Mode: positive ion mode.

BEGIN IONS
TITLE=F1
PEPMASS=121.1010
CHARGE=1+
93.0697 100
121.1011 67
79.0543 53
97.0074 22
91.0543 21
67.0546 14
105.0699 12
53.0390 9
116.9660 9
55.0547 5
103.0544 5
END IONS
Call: Main product ions: 105.0699 C8H9+, 93.0697 C7H9+, 91.0543 C7H7+, 79.0543 C6H7+, 67.0546 C5H7+, 53.0390 C4H5+. Ion formula C9H13+; adduct and structure open. Possibly formed in the source. RT 224 s.

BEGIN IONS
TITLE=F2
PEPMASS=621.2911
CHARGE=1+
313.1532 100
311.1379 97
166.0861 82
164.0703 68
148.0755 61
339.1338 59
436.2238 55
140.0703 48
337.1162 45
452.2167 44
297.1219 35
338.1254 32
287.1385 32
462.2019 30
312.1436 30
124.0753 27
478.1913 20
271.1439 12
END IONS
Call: Assigned ions: 313.1532 C18H21N2O3+, 311.1379 C18H19N2O3+, 166.0861 C9H12NO2+. C33H41N4O8+; most likely C33H40N4O8 as [M+H]+. No structure assigned. Likely class: Tetrapyrroles and derivatives. RT 224 s.

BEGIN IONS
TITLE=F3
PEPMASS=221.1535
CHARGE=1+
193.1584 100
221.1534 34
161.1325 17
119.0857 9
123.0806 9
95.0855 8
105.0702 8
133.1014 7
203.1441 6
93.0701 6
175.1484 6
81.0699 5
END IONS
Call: Fragment formulas: 193.1584 C13H21O+, 161.1325 C12H17+, 119.0857 C9H11+. Ion formula C14H21O2+; adduct and structure open. RT 225 s.

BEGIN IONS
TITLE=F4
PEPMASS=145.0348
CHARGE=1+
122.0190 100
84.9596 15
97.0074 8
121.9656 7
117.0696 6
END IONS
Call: Unknown. RT 226 s.

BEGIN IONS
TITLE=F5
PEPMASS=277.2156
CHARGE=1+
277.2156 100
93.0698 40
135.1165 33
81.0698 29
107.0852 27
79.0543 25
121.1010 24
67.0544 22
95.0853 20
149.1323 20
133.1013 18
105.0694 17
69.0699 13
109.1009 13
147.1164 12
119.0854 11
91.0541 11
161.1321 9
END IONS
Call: Peaks explained: 135.1165 C10H15+, 93.0698 C7H9+. Ion formula C18H29O2+; adduct and structure open. RT 227 s.

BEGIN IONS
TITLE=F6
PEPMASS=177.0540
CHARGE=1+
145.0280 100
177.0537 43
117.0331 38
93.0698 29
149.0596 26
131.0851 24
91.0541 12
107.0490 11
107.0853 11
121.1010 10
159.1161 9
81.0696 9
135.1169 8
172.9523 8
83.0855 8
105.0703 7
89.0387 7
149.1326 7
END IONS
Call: Peaks explained: 145.0280 C9H5O2+, 117.0331 C8H5O+, 93.0698 C7H9+. C10H9O3+; most likely C10H8O3 as [M+H]+. No structure assigned. RT 228 s.

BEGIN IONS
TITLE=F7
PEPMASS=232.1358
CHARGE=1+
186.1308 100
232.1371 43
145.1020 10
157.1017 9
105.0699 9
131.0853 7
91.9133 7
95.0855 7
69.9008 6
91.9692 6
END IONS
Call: Main product ions: 186.1308 C10H20NS+, 105.0699 C8H9+. C11H22NO2S+; most likely C11H21NO2S as [M+H]+. No structure assigned. Likely class: Carboxylic acids and derivatives. RT 229 s.
Chance of each structure for C11H21NO2S [M+H]+: 35% 2-heptyl-1,3-thiazolidine-4-carboxylic acid, CCCCCCCC1NC(C(=O)O)CS1 | 3% 2-hexyl-1,3-thiazinane-4-carboxylic acid, CCCCCCC1NC(C(=O)O)CCS1 | 62% not listed

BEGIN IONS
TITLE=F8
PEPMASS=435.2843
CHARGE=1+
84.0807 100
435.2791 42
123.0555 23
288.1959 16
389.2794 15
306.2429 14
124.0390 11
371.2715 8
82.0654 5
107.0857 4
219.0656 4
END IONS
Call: Main product ions: 389.2794 C23H37N2O3+, 306.2429 C19H32NO2+, 288.1959 C18H26NO2+, 124.0390 C6H6NO2+, 123.0555 C6H7N2O+, 84.0807 C5H10N+. C24H39N2O5+; most likely C24H38N2O5 as [M+H]+. No structure assigned. RT 230 s.

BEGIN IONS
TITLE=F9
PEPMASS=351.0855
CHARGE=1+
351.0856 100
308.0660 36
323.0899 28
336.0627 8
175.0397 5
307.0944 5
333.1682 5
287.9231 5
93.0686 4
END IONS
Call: Ion formula C20H15O6+; adduct and structure open. RT 231 s.

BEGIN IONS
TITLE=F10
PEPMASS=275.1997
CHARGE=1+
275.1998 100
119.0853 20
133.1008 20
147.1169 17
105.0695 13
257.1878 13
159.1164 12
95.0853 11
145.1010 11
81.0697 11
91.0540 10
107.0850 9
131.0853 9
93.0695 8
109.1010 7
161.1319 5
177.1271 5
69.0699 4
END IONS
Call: Assigned ions: 147.1169 C11H15+, 133.1008 C10H13+, 119.0853 C9H11+, 105.0695 C8H9+. Lipid FA 18:4;O (C18H28O3, [M+H-H2O]+), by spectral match. The places of the oxygens and of any double bond are not determined. Belongs to fatty acid. RT 233 s.

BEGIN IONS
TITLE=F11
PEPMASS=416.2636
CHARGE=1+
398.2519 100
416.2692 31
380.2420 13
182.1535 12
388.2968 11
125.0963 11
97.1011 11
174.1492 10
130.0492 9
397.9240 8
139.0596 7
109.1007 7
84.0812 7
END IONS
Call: Assigned ions: 398.2519 C21H36NO6+, 380.2420 C21H34NO5+. Best ion formula, uncertain: C21H38NO7+. RT 236 s.

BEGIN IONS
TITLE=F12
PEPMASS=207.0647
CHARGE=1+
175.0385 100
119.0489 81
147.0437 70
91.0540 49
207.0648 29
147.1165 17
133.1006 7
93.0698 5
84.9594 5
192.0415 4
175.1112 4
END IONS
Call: The precursor loses CH4O (methanol) to 175.0385. Sinapic acid, C11H12O5, [M+H-H2O]+, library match (level 2). SMILES COc1cc(C=CC(=O)O)cc(OC)c1O. Class: Phenylpropanoids and polyketides / Cinnamic acids and derivatives. RT 237 s.

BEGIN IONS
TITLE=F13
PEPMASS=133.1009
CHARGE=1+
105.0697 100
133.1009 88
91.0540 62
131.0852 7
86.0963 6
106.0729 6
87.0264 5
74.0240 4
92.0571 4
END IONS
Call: Assigned ions: 105.0697 C8H9+, 91.0540 C7H7+. Ion formula C10H13+; adduct and structure open. RT 238 s.

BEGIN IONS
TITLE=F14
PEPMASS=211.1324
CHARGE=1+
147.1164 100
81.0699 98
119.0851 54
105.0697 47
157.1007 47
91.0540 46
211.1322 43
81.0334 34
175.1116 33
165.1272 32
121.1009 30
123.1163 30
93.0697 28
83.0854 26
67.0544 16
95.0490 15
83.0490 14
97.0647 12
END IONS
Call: Fragment formulas: 147.1164 C11H15+, 81.0699 C6H9+. Ion formula C12H19O3+; adduct and structure open. RT 242 s.

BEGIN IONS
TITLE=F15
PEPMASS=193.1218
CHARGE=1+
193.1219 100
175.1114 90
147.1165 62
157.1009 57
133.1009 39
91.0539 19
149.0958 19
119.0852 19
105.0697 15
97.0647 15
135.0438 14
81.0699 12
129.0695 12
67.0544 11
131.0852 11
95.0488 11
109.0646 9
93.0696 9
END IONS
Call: Fragment formulas: 175.1114 C12H15O+, 157.1009 C12H13+, 147.1165 C11H15+. Ion formula C12H17O2+; adduct and structure open. RT 242 s.

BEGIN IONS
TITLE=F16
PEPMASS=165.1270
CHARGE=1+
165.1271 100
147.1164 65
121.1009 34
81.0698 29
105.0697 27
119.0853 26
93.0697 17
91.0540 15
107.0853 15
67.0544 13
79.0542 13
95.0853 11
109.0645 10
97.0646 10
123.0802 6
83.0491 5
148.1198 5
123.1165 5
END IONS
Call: Assigned ions: 147.1164 C11H15+, 121.1009 C9H13+, 119.0853 C9H11+, 105.0697 C8H9+, 93.0697 C7H9+, 81.0698 C6H9+. Ion formula C11H17O+; adduct and structure open. Likely class: Organooxygen compounds. RT 242 s.

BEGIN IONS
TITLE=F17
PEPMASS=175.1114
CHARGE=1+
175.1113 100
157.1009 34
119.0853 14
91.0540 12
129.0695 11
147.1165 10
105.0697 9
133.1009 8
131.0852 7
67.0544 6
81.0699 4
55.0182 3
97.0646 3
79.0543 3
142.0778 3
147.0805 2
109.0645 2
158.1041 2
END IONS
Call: Ion formula C12H15O+; adduct and structure open. Possibly formed in the source. RT 242 s.

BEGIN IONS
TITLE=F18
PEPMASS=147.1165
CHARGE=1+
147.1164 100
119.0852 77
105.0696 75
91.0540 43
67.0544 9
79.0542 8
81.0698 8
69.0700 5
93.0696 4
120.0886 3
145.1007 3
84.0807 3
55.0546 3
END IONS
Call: Assigned ions: 119.0852 C9H11+, 105.0696 C8H9+, 91.0540 C7H7+, 81.0698 C6H9+, 79.0542 C6H7+, 67.0544 C5H7+. Ion formula C11H15+; adduct and structure open. RT 243 s.

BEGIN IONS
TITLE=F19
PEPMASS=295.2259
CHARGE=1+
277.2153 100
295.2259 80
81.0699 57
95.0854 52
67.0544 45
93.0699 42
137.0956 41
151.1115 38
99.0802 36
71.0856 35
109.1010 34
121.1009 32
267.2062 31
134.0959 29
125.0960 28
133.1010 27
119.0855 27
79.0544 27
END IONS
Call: Fragment formulas: 277.2153 C18H29O2+, 81.0699 C6H9+. Ion formula C18H31O3+; adduct and structure open. RT 244 s.

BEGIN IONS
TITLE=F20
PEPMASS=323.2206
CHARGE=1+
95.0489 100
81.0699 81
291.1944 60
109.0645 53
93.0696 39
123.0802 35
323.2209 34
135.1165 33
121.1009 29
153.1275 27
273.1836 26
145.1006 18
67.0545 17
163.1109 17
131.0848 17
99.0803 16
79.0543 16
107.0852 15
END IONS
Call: Fragment formulas: 291.1944 C18H27O3+, 95.0489 C6H7O+, 81.0699 C6H9+. Ion formula C19H31O4+; adduct and structure open. RT 244 s.

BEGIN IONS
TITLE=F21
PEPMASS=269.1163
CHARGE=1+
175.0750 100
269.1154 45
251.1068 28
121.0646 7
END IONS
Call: Main product ions: 251.1068 C17H15O2+, 175.0750 C11H11O2+, 121.0646 C8H9O+. Ion formula C17H17O3+; adduct and structure open. RT 247 s.

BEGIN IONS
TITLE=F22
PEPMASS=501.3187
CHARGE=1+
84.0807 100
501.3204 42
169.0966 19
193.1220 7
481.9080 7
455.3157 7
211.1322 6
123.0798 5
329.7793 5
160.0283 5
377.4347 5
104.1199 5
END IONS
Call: No annotation. RT 248 s.

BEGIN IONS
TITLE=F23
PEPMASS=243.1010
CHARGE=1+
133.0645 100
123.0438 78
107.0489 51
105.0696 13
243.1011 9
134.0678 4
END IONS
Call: Assigned ions: 133.0645 C9H9O+, 123.0438 C7H7O2+. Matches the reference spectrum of Equol. Formula C15H14O3, ion [M+H]+, structure Oc1ccc(C2COc3cc(O)ccc3C2)cc1. Compound class: Phenylpropanoids and polyketides / Isoflavonoids. RT 250 s.

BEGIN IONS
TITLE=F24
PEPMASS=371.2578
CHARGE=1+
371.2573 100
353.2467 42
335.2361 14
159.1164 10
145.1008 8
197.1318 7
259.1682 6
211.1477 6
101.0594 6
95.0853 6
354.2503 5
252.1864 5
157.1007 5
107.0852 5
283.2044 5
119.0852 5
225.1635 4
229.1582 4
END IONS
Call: Assigned ions: 353.2467 C24H33O2+, 335.2361 C24H31O+, 159.1164 C12H15+. Ion formula C24H35O3+; adduct and structure open. Likely class: Steroids and steroid derivatives. Possibly formed in the source. RT 251 s.

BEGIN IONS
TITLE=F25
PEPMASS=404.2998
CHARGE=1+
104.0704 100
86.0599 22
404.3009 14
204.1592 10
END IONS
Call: Best ion formula, uncertain: C21H42NO6+. Another ion of the same compound would help confirm this. RT 253 s.

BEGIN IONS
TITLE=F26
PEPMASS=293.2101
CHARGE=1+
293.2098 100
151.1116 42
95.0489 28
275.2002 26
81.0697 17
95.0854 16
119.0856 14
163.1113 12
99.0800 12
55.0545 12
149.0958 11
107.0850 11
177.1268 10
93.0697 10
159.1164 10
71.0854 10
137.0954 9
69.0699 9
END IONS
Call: Assigned ions: 275.2002 C18H27O2+, 151.1116 C10H15O+, 95.0489 C6H7O+, 81.0697 C6H9+. Ion formula C18H29O3+; adduct and structure open. RT 254 s.

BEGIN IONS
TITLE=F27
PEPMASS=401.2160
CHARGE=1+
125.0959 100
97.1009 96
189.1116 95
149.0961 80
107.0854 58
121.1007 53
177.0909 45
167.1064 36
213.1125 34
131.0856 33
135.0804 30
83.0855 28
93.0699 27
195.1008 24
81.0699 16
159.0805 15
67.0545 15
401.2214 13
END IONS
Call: C20H33O8+; most likely C20H32O8 as [M+H]+. No structure assigned. RT 254 s.

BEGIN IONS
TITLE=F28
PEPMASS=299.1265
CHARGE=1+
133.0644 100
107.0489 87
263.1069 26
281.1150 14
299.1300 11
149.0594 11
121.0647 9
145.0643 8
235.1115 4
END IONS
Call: Peaks explained: 263.1069 C18H15O2+, 149.0594 C9H9O2+, 133.0644 C9H9O+, 107.0489 C7H7O+. [M+H]+ of Enterolactone (C18H18O4); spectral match. O=C1OCC(Cc2cccc(O)c2)C1Cc1cccc(O)c1. Compound class: Lignans, neolignans and related compounds / Furanoid lignans. RT 256 s.

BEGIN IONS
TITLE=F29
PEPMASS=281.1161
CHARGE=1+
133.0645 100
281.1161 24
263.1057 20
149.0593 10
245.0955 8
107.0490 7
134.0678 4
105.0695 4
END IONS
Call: Peaks explained: 263.1057 C18H15O2+, 149.0593 C9H9O2+, 133.0645 C9H9O+. Ion formula C18H17O3+; adduct and structure open. Likely class: Furanoid lignans. RT 256 s.
Chance of each structure for C18H18O4 [M+H-H2O]+: 30% Enterolactone, O=C1OCC(Cc2cccc(O)c2)C1Cc1cccc(O)c1 | 70% not listed

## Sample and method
Organism: Mus musculus
Instrument: Q Exactive
Preparation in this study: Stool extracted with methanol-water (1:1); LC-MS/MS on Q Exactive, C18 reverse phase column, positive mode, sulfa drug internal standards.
Strain: C57BL/6N
Time: post stress
Treatment: BBS (control)
Extract: methanol-water (1:1)
Material: stool
Latitude and longitude as deposited: 42.06 N, 87.67 W
Sleep: sleep deprivation
Method: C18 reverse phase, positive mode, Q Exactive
Dataset: ONR Primary - Stool
Keywords: sleep, GNPS, ONR, Stool, Metabolomics
Accession: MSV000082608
